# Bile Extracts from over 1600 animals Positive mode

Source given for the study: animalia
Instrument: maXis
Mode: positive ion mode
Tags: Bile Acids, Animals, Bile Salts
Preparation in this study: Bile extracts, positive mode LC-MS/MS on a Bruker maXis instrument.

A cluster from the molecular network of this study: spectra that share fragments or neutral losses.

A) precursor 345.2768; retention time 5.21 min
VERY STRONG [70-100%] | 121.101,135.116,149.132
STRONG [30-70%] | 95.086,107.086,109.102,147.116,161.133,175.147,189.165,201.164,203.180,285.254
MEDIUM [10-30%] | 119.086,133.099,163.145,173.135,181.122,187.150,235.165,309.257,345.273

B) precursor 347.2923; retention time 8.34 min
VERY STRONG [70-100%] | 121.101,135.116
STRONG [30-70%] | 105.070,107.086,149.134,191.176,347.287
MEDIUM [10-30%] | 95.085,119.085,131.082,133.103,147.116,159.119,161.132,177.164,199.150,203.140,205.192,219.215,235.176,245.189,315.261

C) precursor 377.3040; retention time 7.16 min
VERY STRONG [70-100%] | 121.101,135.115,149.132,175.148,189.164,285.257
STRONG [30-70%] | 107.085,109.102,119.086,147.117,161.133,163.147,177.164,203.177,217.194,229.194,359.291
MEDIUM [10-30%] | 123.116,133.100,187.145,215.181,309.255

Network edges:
C = A +CH4O (32.027)
B = A +H2 (2.016)

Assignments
C: [M+H]+ of C24H40O3; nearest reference COC(=O)CC(C)C1CCC2C3CCC4CC(O)CCC4(C)C3CCC12C, or a close isomer.
A: Ion formula C23H37O2+; adduct and structure open. Confidence 0.99.
B: Ion formula C23H39O2+; adduct and structure open.
